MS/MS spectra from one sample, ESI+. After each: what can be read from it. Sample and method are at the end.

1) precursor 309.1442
s, >20%:
164.0706 [C9H10NO2+] 273.1234 [C15H17N2O3+ loss of 2 H2O] 291.1339 [C15H19N2O4+ loss of H2O] 309.1432 [C15H21N2O5+ precursor]
m, 5-20%:
120.0808 [C8H10N+] 162.0549 [C9H8NO2+] 166.0863 [C9H12NO2+] 192.1019 [C11H14NO2+] 195.1128 [C10H15N2O2+] 216.1019 [C13H14NO2+ loss of C2H7NO3] 245.1283 [C14H17N2O2+ loss of CH2O2 + H2O] 247.1439 [C14H19N2O2+ loss of CH2O3] 261.1234 [C14H17N2O3+ loss of CH4O2] 264.1229 [C14H18NO4+ loss of CH3NO] 274.0914 274.1267 292.1017 292.1173 [C15H18NO5+ loss of NH3]
w, <5%:
190.0474 226.0708 [C10H12NO5+ loss of C5H9N] 290.1242
ID: Ion formula C15H21N2O5+; adduct and structure open. (p = 0.97). Retention time: 0.6 min.

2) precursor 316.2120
s, >20%:
102.0914 [C5H12NO+] 123.1168 [C9H15+] 316.2119 [C16H30NO5+ precursor]
ID: Likely formula C16H29NO5 ([M+H]+, ion C16H30NO5+). (p = 0.90). Retention time: 1.8 min.
Ranked candidates for C16H29NO5 [M+H]+: COC(=O)CCC(=O)OCCN1C(C)(C)CC(O)CC1(C)C, p=0.11; CC1(C)CC(OC(=O)CCCC(=O)O)CC(C)(C)N1CCO (in silico), p=0.03; COC(=O)CCC(=O)OC1CC(C)(C)N(CCO)C(C)(C)C1 (in silico), p=0.03; none of these, p=0.83

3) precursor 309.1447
s, >20%:
164.0706 [C9H10NO2+] 229.1336 [C14H17N2O+ loss of CH4O4] 291.1338 [C15H19N2O4+ loss of H2O]
m, 5-20%:
164.1070 [C10H14NO+] 189.1022 [C11H13N2O+] 202.1225 [C13H16NO+] 230.1177 [C14H16NO2+ loss of CH5NO3] 230.1367 245.1284 [C14H17N2O2+ loss of CH2O2 + H2O] 247.1441 [C14H19N2O2+ loss of CH2O3] 263.1389 [C14H19N2O3+ loss of CH2O2] 290.0635 292.0809 309.1449 [C15H21N2O5+ precursor]
w, <5%:
246.0743 264.0867 [C13H14NO5+ loss of C2H7N]
ID: Likely formula C15H20N2O5 ([M+H]+, ion C15H21N2O5+). Class: Carboxylic acids and derivatives. (p = 0.82). Retention time: 2.0 min.

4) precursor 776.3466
s, >20%:
136.0758 [C8H10NO+] 203.1026 [C8H15N2O4+] 340.1505 383.1927 411.1875
m, 5-20%:
197.1285 [C10H17N2O2+] 225.1236 [C11H17N2O3+] 341.1538 365.1830 [C17H25N4O5+] 366.1659 384.1965 412.1908
w, <5%:
204.1060
ID: Likely formula C35H49N7O13 ([M+H]+, ion C35H50N7O13+). Class: Polypeptides. (p = 0.96). Retention time: 2.8 min.
Ranked candidates for C35H49N7O13 [M+H]+: CC(C)CC(NC(=O)C1CCC(=O)N1)C(=O)NC(CC(=O)O)C(=O)NC(C)C(=O)NC(Cc1ccc(O)cc1)C(=O)N1CCCC1C(=O)NC(CO)C(=O)O (in silico), p=0.10; none of these, p=0.90

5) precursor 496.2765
s, >20%:
183.1493 [C10H19N2O+] 266.1136 [C12H16N3O4+] 351.2029 [C17H27N4O4+]
m, 5-20%:
211.1444 [C11H19N2O2+] 238.1188 [C11H16N3O3+] 352.2062 379.1980 [C18H27N4O5+]
w, <5%:
267.1174
ID: Likely formula C23H37N5O7 ([M+H]+, ion C23H38N5O7+). Class: Polypeptides. (p = 0.98). Retention time: 2.8 min.
Ranked candidates for C23H37N5O7 [M+H]+: CCC(C)C(NC(=O)C1CCCN1C(=O)CNC(=O)C1CCC(=O)N1)C(=O)NC(C(=O)O)C(C)C (in silico), p=0.15; CC(C)CC(NC(=O)C1CCCN1C(=O)CNC(=O)C1CCC(=O)N1)C(=O)NC(C(=O)O)C(C)C (in silico), p=0.04; none of these, p=0.81

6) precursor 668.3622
s, >20%:
212.1028 [C9H14N3O3+] 229.1546 [C11H21N2O3+] 440.2501
m, 5-20%:
184.1079 [C8H14N3O2+]
w, <5%:
230.1581 343.1974
ID: Likely formula C30H49N7O10 ([M+H]+, ion C30H50N7O10+). Class: Peptidomimetics. (p = 1.00). Retention time: 2.9 min.

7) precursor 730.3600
s, >20%:
217.1337 [C13H17N2O+] 226.1550 [C11H20N3O2+] 244.1656 [C11H22N3O3+] 730.3589 [C35H52N7O8S+ precursor]
m, 5-20%:
129.1022 [C6H13N2O+] 147.1128 [C6H15N2O2+] 340.1324 459.2058 488.2870
w, <5%:
245.1285 [C14H17N2O2+] 245.1692 391.2342
ID: Likely formula C35H51N7O8S ([M+H]+, ion C35H52N7O8S+). (p = 0.95). Retention time: 3.1 min.
Ranked candidates for C35H51N7O8S [M+H]+: CSCCC(NC(=O)C1CCC(=O)N1)C(=O)N1CCCC1C(=O)NC(Cc1ccccc1)C(=O)N1CCCC1C(=O)NC(CCCCN)C(=O)O (in silico), p=0.23; none of these, p=0.77

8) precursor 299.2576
s, >20%:
299.2581 [C18H35O3+ precursor]
m, 5-20%:
109.0647 [C7H9O+] 109.1012 [C8H13+] 111.1168 [C8H15+] 113.0597 [C6H9O2+] 123.0803 [C8H11O+] 123.1168 [C9H15+] 135.0804 [C9H11O+] 243.2323 [C15H31O2+ loss of C3H4O]
w, <5%:
107.0854 [C8H11+] 111.0440 [C6H7O2+] 111.0803 [C7H11O+] 121.1012 [C9H13+] 125.0597 [C7H9O2+] 137.0959 [C9H13O+] 137.1324 [C10H17+] 139.1120 [C9H15O+] 147.0805 147.1169 [C11H15+] 151.1118 [C10H15O+] 153.0907 [C9H13O2+] 165.0911 169.0856 193.1227 207.2110 [C15H27+ loss of C3H8O3] 245.1533 263.2003 284.2575
ID: Ion formula C18H35O3+; adduct and structure open. (p = 0.98). Retention time: 6.8 min.

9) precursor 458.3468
s, >20%:
121.0648 [C8H9O+] 133.0858 165.0910 [C10H13O2+] 209.1171 [C12H17O3+] 291.2317 315.1801 [C16H27O6+]
m, 5-20%:
123.0415 123.0803 [C8H11O+] 147.0805 [C10H11O+] 177.1121 227.1277 [C12H19O4+] 247.2056 [C17H27O+] 271.1535 [C14H23O5+] 316.1837 441.3213 [C25H45O6+ loss of NH3]
ID: Likely formula C25H44O6 ([M+NH4]+, ion C25H48NO6+). Class: Benzene and substituted derivatives. (p = 0.98). Retention time: 7.7 min.
Ranked candidates for C25H44O6 [M+NH4]+: CCCCCCC(C)(C)c1ccc(OCCOCCOCCOCCOCCO)cc1, p=0.43; CCCCCCCCCc1ccc(OCCOCCOCCOCCOCCO)cc1, p=0.11; CCCCCC(C)(CC)c1ccc(OCCOCCOCCOCCOCCO)cc1, p=0.04; CCC(C)CCC(CC)c1ccc(OCCOCCOCCOCCOCCO)cc1, p=0.04; none of these, p=0.38

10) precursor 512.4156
s, >20%:
133.0859 [C6H13O3+] 177.1121 [C8H17O4+] 327.2011 [C14H31O8+]
m, 5-20%:
239.1489 [C10H23O6+] 283.1750 [C12H27O7+]
w, <5%:
123.0415 134.0891 221.1385 [C10H21O5+]
ID: Likely formula C26H54O8 ([M+NH4]+, ion C26H58NO8+). Class: Organooxygen compounds. (p = 0.96). Retention time: 7.8 min.
Ranked candidates for C26H54O8 [M+NH4]+: Dodecylheptaglycol, CCCCCCCCCCCCOCCOCCOCCOCCOCCOCCOCCO, p=0.38; CCCCCCCCCCC(C)OCCOCCOCCOCCOCCOCCOCCO (in silico), p=0.04; CCCCCCCC(CCCC)OCCOCCOCCOCCOCCOCCOCCO, p=0.04; none of these, p=0.54

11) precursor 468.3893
s, >20%:
133.0859 177.1121 283.1750 [C12H27O7+]
m, 5-20%:
195.1228 [C8H19O5+] 239.1489 [C10H23O6+] 368.3525 [C23H46NO2+]
w, <5%:
284.1783
ID: Likely formula C24H50O7 ([M+NH4]+, ion C24H54NO7+). Class: Organooxygen compounds. (p = 0.96). Retention time: 7.8 min.
Ranked candidates for C24H50O7 [M+NH4]+: Hexaethylene glycol monododecyl ether, CCCCCCCCCCCCOCCOCCOCCOCCOCCOCCO, p=0.30; CCCCCCCCCCC(C)OCCOCCOCCOCCOCCOCCO (in silico), p=0.07; CC(C)CC(C)CC(CC(C)C)OCCOCCOCCOCCOCCOCCO, p=0.07; none of these, p=0.56

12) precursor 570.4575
s, >20%:
133.0859 [C6H13O3+] 177.1122 [C8H17O4+]
m, 5-20%:
371.2275 [C16H35O9+]
w, <5%:
123.0417 327.2013 [C14H31O8+]
ID: Likely formula C29H60O9 ([M+NH4]+, ion C29H64NO9+). Class: Organooxygen compounds. (p = 0.92). Retention time: 8.0 min.
Ranked candidates for C29H60O9 [M+NH4]+: CCCCCCCCCCCC(C)OCCOCCOCCOCCOCCOCCOCCOCCO, p=0.27; CCCCCCCCCCCCCOCCOCCOCCOCCOCCOCCOCCOCCO, p=0.18; none of these, p=0.55

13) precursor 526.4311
s, >20%:
133.0859 177.1121 327.2012 [C14H31O8+]
m, 5-20%:
239.1490 [C10H23O6+] 283.1751 [C12H27O7+]
ID: Likely formula C27H56O8 ([M+NH4]+, ion C27H60NO8+). (p = 0.98). Retention time: 8.0 min.
Ranked candidates for C27H56O8 [M+NH4]+: CCCCCCCCCCCCCOCCOCCOCCOCCOCCOCCOCCO, p=0.17; CCCCCCCCCCCC(C)OCCOCCOCCOCCOCCOCCOCCO (in silico), p=0.09; none of these, p=0.74

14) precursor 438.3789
s, >20%:
133.0860 239.1489 [C10H23O6+]
m, 5-20%:
151.0966 [C6H15O4+] 177.1122 195.1229 [C8H19O5+] 240.1523
w, <5%:
123.0415 134.0892
ID: Likely formula C23H48O6 ([M+NH4]+, ion C23H52NO6+). Class: Organooxygen compounds. (p = 0.92). Retention time: 8.1 min.
Ranked candidates for C23H48O6 [M+NH4]+: 2-[2-[2-[2-(2-tridecoxyethoxy)ethoxy]ethoxy]ethoxy]ethanol, CCCCCCCCCCCCCOCCOCCOCCOCCOCCO, p=0.13; CCCCCCCCCCCC(C)OCCOCCOCCOCCOCCO (in silico), p=0.12; none of these, p=0.75

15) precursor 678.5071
s, >20%:
525.1800 537.4875 [C34H65O4+] 581.2429 582.2462
m, 5-20%:
526.1833 538.4908 637.3056 638.3093
w, <5%:
393.0862
ID: Level 3: PE 31:0 | C36H72NO8P | [M+H]+. Retention time: 8.3 min.

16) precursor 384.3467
s, >20%:
255.1203 303.3045 [C22H39+ loss of CH7NO3] 321.3152 [C22H41O+ loss of CH5NO2] 338.3416 [C22H44NO+ loss of CH2O2]
m, 5-20%:
109.1012 [C8H13+] 111.0804 [C7H11O+] 111.1168 [C8H15+] 114.0913 [C6H12NO+] 121.1012 [C9H13+] 123.0416 123.1168 [C9H15+] 125.1322 [C9H17+] 128.1068 [C7H14NO+] 135.1167 [C10H15+] 137.0573 149.1325 [C11H17+] 163.1480 [C12H19+] 183.0628 197.0784 198.1848 [C12H24NO+] 304.3076 322.3189 339.3451
w, <5%:
125.0960 [C8H13O+] 142.1224 [C8H16NO+] 156.1380 [C9H18NO+] 177.1638 [C13H21+] 237.1098
ID: Likely formula C23H45NO3 ([M+H]+, ion C23H46NO3+). (p = 0.98). Retention time: 8.5 min.

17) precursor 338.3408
s, >20%:
109.1013 [C8H13+] 111.1168 [C8H15+] 114.0913 [C6H12NO+] 121.1012 [C9H13+] 123.1168 [C9H15+] 135.1169 [C10H15+] 149.1326 [C11H17+] 303.3046 [C22H39+ loss of H2O + NH3] 321.3152 [C22H41O+ loss of NH3] 338.3417 [C22H44NO+ precursor]
m, 5-20%:
100.0756 107.0855 111.0805 125.0961 125.1325 [C9H17+] 128.1070 [C7H14NO+] 137.1325 [C10H17+] 139.1117 [C9H15O+] 142.1227 [C8H16NO+] 163.1481 [C12H19+] 170.1540 [C10H20NO+] 177.1640 [C13H21+] 184.1696 [C11H22NO+] 191.1792 205.1948 247.2418 304.3081 322.3183
ID: [M+H]+ of FA 22:1 amide, C22H43NO; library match, given at the level the spectrum supports. (fatty acid amide). Retention time: 8.9 min.

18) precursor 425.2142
s, >20%:
123.0417 [C5H8NaO2+] 137.0574 [C6H10NaO2+] 179.0679 [C8H12NaO3+] 181.0835 [C8H14NaO3+] 237.1099 [C11H18NaO4+] 295.1519 [C14H24NaO5+] 425.2143 [C20H34NaO8+ precursor]
m, 5-20%:
121.0625 [C6H10NaO+] 151.0730 [C7H12NaO2+] 163.0732 [C8H12NaO2+] 165.0524 [C7H10NaO3+] 177.0885 [C9H14NaO2+] 179.1045 [C9H16NaO2+] 183.0629 [C7H12NaO4+] 193.0836 [C9H14NaO3+] 195.0992 [C9H16NaO3+] 209.0784 [C9H14NaO4+] 221.1149 [C11H18NaO3+] 223.0943 [C10H16NaO4+] 235.1306 [C12H20NaO3+] 239.0892 [C10H16NaO5+] 251.1252 [C12H20NaO4+] 253.1048 [C11H18NaO5+] 255.1203 [C11H20NaO5+] 293.1360 [C14H22NaO5+] 343.1317 351.1770 [C17H28NaO6+ loss of C3H6O2] 367.1743
ID: Likely formula C20H34O8 ([M+Na]+, ion C20H34NaO8+). (p = 0.91). Retention time: 10.7 min.

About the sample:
Organism: Streptomyces sp.
Acquired on: Q Exactive
Sample metadata: material: culture extract; method: C18 reversed phase, positive mode DDA, Q Exactive; time: 14 days; medium: ISP-2 agar; extract: methanol
Dataset: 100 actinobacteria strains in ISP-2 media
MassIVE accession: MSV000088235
